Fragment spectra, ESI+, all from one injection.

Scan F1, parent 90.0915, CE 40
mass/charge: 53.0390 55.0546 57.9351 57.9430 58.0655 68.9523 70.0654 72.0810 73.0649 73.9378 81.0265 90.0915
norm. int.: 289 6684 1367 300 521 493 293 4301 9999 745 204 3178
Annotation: Ion formula C4H12NO+; adduct and structure open. (p = 1.00). RT 750 s.
Peaks:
- 55.0546 C4H7+
- 58.0655 C3H8N+
- 72.0810 C4H10N+
- 73.0649 C4H9O+
- 90.0915 C4H12NO+ precursor
Ranked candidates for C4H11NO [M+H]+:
- 4-Amino-1-butanol, NCCCCO 0.12
- other 0.88

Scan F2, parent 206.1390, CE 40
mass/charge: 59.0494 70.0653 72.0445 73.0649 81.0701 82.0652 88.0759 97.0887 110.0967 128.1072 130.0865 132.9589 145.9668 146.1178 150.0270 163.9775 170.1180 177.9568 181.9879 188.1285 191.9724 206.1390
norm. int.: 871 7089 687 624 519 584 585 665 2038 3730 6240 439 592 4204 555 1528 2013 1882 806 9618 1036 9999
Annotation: Likely formula C9H19NO4 ([M+H]+, ion C9H20NO4+). Class: Carboxylic acids and derivatives. (p = 0.97). RT 730 s.
Peaks:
- 59.0494 C3H7O+
- 70.0653 C4H8N+
- 72.0445 C3H6NO+
- 73.0649 C4H9O+
- 81.0701 C6H9+
- 82.0652 C5H8N+
- 88.0759 C4H10NO+
- 110.0967 C7H12N+
- 128.1072 C7H14NO+
- 130.0865 C6H12NO2+
- 146.1178 C7H16NO2+
- 170.1180 C9H16NO2+
- 188.1285 C9H18NO3+
- 206.1390 C9H20NO4+ precursor

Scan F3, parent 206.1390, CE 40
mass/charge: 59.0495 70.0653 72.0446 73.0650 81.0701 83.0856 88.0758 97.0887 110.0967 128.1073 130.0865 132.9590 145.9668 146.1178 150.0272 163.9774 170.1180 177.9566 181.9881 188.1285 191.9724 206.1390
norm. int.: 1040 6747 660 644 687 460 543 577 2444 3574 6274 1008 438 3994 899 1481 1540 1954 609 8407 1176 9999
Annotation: Likely formula C9H19NO4 ([M+H]+, ion C9H20NO4+). Class: Carboxylic acids and derivatives. (p = 0.97). RT 742 s.
Peaks:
- 59.0495 C3H7O+
- 70.0653 C4H8N+
- 72.0446 C3H6NO+
- 73.0650 C4H9O+
- 81.0701 C6H9+
- 83.0856 C6H11+
- 88.0758 C4H10NO+
- 110.0967 C7H12N+
- 128.1073 C7H14NO+
- 130.0865 C6H12NO2+
- 146.1178 C7H16NO2+
- 170.1180 C9H16NO2+
- 188.1285 C9H18NO3+
- 206.1390 C9H20NO4+ precursor

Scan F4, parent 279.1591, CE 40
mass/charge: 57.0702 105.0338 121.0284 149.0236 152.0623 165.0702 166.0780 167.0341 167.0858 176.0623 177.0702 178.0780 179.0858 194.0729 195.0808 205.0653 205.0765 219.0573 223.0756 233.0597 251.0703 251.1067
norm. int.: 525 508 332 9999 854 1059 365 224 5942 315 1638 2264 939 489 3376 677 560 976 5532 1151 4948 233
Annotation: Ion formula C16H23O4+; adduct and structure open. Class: Benzene and substituted derivatives. (p = 1.00). RT 727 s.
Peaks:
- 57.0702 C4H9+
- 105.0338 C7H5O+
- 149.0236 C8H5O3+
- 165.0702 C13H9+
- 167.0858 C13H11+
- 177.0702 C14H9+
- 178.0780 C14H10+•
- 179.0858 C14H11+
- 195.0808 C14H11O+
Ranked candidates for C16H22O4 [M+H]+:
- Diisobutyl phthalate, CC(C)COC(=O)c1ccccc1C(=O)OCC(C)C 0.11
- 2-Methyl butyl propyl phthalate, CCCOC(=O)c1ccccc1C(=O)OCC(C)CC 0.04
- MEHP, CCCCC(CC)COC(=O)c1ccccc1C(=O)O 0.04
- other 0.81

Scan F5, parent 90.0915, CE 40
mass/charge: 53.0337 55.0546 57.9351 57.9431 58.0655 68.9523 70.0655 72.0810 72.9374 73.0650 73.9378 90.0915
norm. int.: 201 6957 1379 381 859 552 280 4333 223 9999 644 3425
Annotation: Ion formula C4H12NO+; adduct and structure open. (p = 1.00). RT 734 s.
Peaks:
- 55.0546 C4H7+
- 58.0655 C3H8N+
- 72.0810 C4H10N+
- 73.0650 C4H9O+
- 90.0915 C4H12NO+ precursor
Ranked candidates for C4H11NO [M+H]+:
- 4-Amino-1-butanol, NCCCCO 0.12
- other 0.88

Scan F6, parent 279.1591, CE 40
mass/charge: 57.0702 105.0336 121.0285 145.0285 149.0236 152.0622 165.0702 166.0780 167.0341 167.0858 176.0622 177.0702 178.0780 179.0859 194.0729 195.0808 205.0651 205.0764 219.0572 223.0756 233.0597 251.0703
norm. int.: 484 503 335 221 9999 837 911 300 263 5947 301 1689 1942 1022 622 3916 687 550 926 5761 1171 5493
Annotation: Ion formula C16H23O4+; adduct and structure open. Class: Benzene and substituted derivatives. (p = 1.00). RT 747 s.
Peaks:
- 57.0702 C4H9+
- 105.0336 C7H5O+
- 149.0236 C8H5O3+
- 165.0702 C13H9+
- 167.0858 C13H11+
- 177.0702 C14H9+
- 178.0780 C14H10+•
- 179.0859 C14H11+
- 195.0808 C14H11O+
Ranked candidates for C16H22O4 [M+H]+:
- Diisobutyl phthalate, CC(C)COC(=O)c1ccccc1C(=O)OCC(C)C 0.11
- Dibutyl phthalate, CCCCOC(=O)c1ccccc1C(=O)OCCCC 0.04
- MEHP, CCCCC(CC)COC(=O)c1ccccc1C(=O)O 0.04
- 2-Methyl butyl propyl phthalate, CCCOC(=O)c1ccccc1C(=O)OCC(C)CC 0.04
- other 0.77

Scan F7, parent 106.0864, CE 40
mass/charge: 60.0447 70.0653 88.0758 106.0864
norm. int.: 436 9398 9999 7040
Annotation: C4H11NO2, seen as [M+H]+; assigned to Diethanolamine, OCCNCCO. Class: Organonitrogen compounds. (p = 0.92). RT 732 s.
Peaks:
- 60.0447 C2H6NO+
- 70.0653 C4H8N+
- 88.0758 C4H10NO+
- 106.0864 C4H12NO2+ precursor
Ranked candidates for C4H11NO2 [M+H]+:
- Diethanolamine, OCCNCCO 0.92
- other 0.08

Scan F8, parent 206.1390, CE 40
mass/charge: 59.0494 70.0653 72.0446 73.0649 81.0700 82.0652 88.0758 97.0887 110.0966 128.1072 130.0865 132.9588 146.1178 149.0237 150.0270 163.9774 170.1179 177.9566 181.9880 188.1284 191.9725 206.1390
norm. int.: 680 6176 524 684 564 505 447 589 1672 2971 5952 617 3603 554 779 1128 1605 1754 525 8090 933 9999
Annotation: Likely formula C9H19NO4 ([M+H]+, ion C9H20NO4+). Class: Carboxylic acids and derivatives. (p = 0.97). RT 738 s.
Peaks:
- 59.0494 C3H7O+
- 70.0653 C4H8N+
- 72.0446 C3H6NO+
- 73.0649 C4H9O+
- 81.0700 C6H9+
- 82.0652 C5H8N+
- 88.0758 C4H10NO+
- 110.0966 C7H12N+
- 128.1072 C7H14NO+
- 130.0865 C6H12NO2+
- 146.1178 C7H16NO2+
- 170.1179 C9H16NO2+
- 188.1284 C9H18NO3+
- 206.1390 C9H20NO4+ precursor

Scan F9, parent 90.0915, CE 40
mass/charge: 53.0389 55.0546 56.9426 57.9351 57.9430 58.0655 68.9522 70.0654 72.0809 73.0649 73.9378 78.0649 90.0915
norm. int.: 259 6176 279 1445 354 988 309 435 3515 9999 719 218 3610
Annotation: Ion formula C4H12NO+; adduct and structure open. (p = 1.00). RT 726 s.
Peaks:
- 55.0546 C4H7+
- 58.0655 C3H8N+
- 72.0809 C4H10N+
- 73.0649 C4H9O+
- 90.0915 C4H12NO+ precursor
Ranked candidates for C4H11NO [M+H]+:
- 4-Amino-1-butanol, NCCCCO 0.12
- other 0.88

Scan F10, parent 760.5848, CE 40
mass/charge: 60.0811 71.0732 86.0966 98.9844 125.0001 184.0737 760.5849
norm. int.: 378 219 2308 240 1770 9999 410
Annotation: phosphatidylcholine; PC 34:1; C42H82NO8P; [M+H]+. Sum composition; the individual chains are not resolved. RT 723 s.
Peaks:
- 86.0966 C5H12N+
- 125.0001 C2H6O4P+
- 184.0737 C5H15NO4P+
- 760.5849 C42H83NO8P+ precursor

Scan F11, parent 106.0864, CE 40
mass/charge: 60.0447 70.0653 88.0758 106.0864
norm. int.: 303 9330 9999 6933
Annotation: C4H11NO2, seen as [M+H]+; assigned to Diethanolamine, OCCNCCO. Class: Organonitrogen compounds. (p = 0.92). RT 743 s.
Peaks:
- 70.0653 C4H8N+
- 88.0758 C4H10NO+
- 106.0864 C4H12NO2+ precursor
Ranked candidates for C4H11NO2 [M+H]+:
- Diethanolamine, OCCNCCO 0.92
- other 0.08

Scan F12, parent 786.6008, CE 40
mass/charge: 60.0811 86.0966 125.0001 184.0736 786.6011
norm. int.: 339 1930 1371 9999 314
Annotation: PC 36:2, C44H84NO8P, [M+H]+; phosphatidylcholine by its class-specific fragments. RT 729 s.
Peaks:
- 86.0966 C5H12N+
- 125.0001 C2H6O4P+
- 184.0736 C5H15NO4P+
- 786.6011 C44H85NO8P+ precursor

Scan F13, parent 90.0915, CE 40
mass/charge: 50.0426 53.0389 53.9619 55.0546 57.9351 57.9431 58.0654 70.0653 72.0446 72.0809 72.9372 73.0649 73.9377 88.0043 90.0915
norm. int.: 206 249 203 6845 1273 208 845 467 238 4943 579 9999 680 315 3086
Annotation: Ion formula C4H12NO+; adduct and structure open. (p = 1.00). RT 746 s.
Peaks:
- 55.0546 C4H7+
- 58.0654 C3H8N+
- 72.0809 C4H10N+
- 73.0649 C4H9O+
- 90.0915 C4H12NO+ precursor
Ranked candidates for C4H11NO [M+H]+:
- 4-Amino-1-butanol, NCCCCO 0.12
- other 0.88

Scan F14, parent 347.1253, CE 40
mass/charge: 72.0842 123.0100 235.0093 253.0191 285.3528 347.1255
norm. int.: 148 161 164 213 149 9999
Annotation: No annotation. RT 741 s.

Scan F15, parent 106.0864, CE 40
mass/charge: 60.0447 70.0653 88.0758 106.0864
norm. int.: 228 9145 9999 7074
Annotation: C4H11NO2, seen as [M+H]+; assigned to Diethanolamine, OCCNCCO. Class: Organonitrogen compounds. (p = 0.92). RT 740 s.
Peaks:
- 70.0653 C4H8N+
- 88.0758 C4H10NO+
- 106.0864 C4H12NO2+ precursor
Ranked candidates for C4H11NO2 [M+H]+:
- Diethanolamine, OCCNCCO 0.92
- other 0.08

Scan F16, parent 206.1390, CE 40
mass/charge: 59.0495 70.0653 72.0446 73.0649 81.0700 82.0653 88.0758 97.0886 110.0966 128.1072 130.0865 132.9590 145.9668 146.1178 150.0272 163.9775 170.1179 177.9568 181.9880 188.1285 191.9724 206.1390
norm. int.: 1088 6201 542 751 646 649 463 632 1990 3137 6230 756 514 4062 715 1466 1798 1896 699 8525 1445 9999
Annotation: Likely formula C9H19NO4 ([M+H]+, ion C9H20NO4+). Class: Carboxylic acids and derivatives. (p = 0.97). RT 734 s.
Peaks:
- 59.0495 C3H7O+
- 70.0653 C4H8N+
- 72.0446 C3H6NO+
- 73.0649 C4H9O+
- 81.0700 C6H9+
- 82.0653 C5H8N+
- 88.0758 C4H10NO+
- 110.0966 C7H12N+
- 128.1072 C7H14NO+
- 130.0865 C6H12NO2+
- 146.1178 C7H16NO2+
- 170.1179 C9H16NO2+
- 188.1285 C9H18NO3+
- 206.1390 C9H20NO4+ precursor

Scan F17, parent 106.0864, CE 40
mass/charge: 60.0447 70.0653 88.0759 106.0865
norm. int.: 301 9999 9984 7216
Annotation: C4H11NO2, seen as [M+H]+; assigned to Diethanolamine, OCCNCCO. Class: Organonitrogen compounds. (p = 0.92). RT 736 s.
Peaks:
- 70.0653 C4H8N+
- 88.0759 C4H10NO+
- 106.0865 C4H12NO2+ precursor
Ranked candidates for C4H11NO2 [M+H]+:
- Diethanolamine, OCCNCCO 0.92
- other 0.08

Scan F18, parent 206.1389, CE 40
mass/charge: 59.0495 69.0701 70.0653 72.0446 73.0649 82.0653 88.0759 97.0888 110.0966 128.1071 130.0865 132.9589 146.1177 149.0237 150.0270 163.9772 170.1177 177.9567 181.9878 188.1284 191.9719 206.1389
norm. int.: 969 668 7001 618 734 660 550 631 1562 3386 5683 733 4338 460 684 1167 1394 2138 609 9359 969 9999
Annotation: Likely formula C9H19NO4 ([M+H]+, ion C9H20NO4+). Class: Carboxylic acids and derivatives. (p = 0.97). RT 746 s.
Peaks:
- 59.0495 C3H7O+
- 69.0701 C5H9+
- 70.0653 C4H8N+
- 72.0446 C3H6NO+
- 73.0649 C4H9O+
- 82.0653 C5H8N+
- 88.0759 C4H10NO+
- 110.0966 C7H12N+
- 128.1071 C7H14NO+
- 130.0865 C6H12NO2+
- 146.1177 C7H16NO2+
- 170.1177 C9H16NO2+
- 188.1284 C9H18NO3+
- 206.1389 C9H20NO4+ precursor

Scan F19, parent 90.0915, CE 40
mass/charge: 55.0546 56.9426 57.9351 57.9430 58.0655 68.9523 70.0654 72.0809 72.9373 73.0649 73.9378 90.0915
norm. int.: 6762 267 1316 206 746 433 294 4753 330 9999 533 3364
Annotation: Ion formula C4H12NO+; adduct and structure open. (p = 1.00). RT 742 s.
Peaks:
- 55.0546 C4H7+
- 58.0655 C3H8N+
- 72.0809 C4H10N+
- 73.0649 C4H9O+
- 90.0915 C4H12NO+ precursor
Ranked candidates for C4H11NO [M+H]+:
- 4-Amino-1-butanol, NCCCCO 0.12
- other 0.88

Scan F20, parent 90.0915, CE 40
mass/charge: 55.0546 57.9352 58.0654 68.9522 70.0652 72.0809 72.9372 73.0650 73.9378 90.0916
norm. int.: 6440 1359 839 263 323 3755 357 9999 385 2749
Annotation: Ion formula C4H12NO+; adduct and structure open. (p = 1.00). RT 730 s.
Peaks:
- 55.0546 C4H7+
- 58.0654 C3H8N+
- 72.0809 C4H10N+
- 73.0650 C4H9O+
- 90.0916 C4H12NO+ precursor
Ranked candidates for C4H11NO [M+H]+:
- 4-Amino-1-butanol, NCCCCO 0.12
- other 0.88

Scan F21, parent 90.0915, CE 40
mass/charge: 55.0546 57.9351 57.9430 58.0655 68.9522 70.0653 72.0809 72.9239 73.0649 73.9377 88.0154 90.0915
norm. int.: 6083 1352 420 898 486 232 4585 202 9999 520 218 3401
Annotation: Ion formula C4H12NO+; adduct and structure open. (p = 1.00). RT 738 s.
Peaks:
- 55.0546 C4H7+
- 58.0655 C3H8N+
- 72.0809 C4H10N+
- 73.0649 C4H9O+
- 90.0915 C4H12NO+ precursor
Ranked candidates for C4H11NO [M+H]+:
- 4-Amino-1-butanol, NCCCCO 0.12
- other 0.88

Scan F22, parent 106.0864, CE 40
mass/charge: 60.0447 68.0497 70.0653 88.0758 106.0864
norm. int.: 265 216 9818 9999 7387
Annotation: C4H11NO2, seen as [M+H]+; assigned to Diethanolamine, OCCNCCO. Class: Organonitrogen compounds. (p = 0.92). RT 724 s.
Peaks:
- 70.0653 C4H8N+
- 88.0758 C4H10NO+
- 106.0864 C4H12NO2+ precursor
Ranked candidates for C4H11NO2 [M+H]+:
- Diethanolamine, OCCNCCO 0.92
- other 0.08

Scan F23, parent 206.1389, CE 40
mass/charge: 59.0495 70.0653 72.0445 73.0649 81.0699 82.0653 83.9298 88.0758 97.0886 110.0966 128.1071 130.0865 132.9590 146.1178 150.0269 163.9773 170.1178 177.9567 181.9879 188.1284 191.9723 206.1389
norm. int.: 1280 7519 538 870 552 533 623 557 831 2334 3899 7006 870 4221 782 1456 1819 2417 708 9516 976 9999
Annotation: Likely formula C9H19NO4 ([M+H]+, ion C9H20NO4+). Class: Carboxylic acids and derivatives. (p = 0.97). RT 726 s.
Peaks:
- 59.0495 C3H7O+
- 70.0653 C4H8N+
- 72.0445 C3H6NO+
- 73.0649 C4H9O+
- 81.0699 C6H9+
- 82.0653 C5H8N+
- 88.0758 C4H10NO+
- 110.0966 C7H12N+
- 128.1071 C7H14NO+
- 130.0865 C6H12NO2+
- 146.1178 C7H16NO2+
- 170.1178 C9H16NO2+
- 188.1284 C9H18NO3+
- 206.1389 C9H20NO4+ precursor

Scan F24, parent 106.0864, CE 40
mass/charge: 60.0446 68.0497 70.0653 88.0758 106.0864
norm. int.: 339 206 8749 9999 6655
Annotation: C4H11NO2, seen as [M+H]+; assigned to Diethanolamine, OCCNCCO. Class: Organonitrogen compounds. (p = 0.92). RT 747 s.
Peaks:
- 70.0653 C4H8N+
- 88.0758 C4H10NO+
- 106.0864 C4H12NO2+ precursor
Ranked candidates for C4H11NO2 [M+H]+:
- Diethanolamine, OCCNCCO 0.92
- other 0.08

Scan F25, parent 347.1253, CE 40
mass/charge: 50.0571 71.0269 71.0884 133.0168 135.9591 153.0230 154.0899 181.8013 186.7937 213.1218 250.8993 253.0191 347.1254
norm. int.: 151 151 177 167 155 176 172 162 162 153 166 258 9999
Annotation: Unassigned. RT 737 s.

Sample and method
Species: Mus musculus
Mass spectrometer: Thermo Q Exactive HF hybrid Orbitrap
Material: brown adipose tissue
Time: 2 days
Treatment: room temperature control 23 C
Method: positive mode, BEH C18
Genotype: wild type
Study: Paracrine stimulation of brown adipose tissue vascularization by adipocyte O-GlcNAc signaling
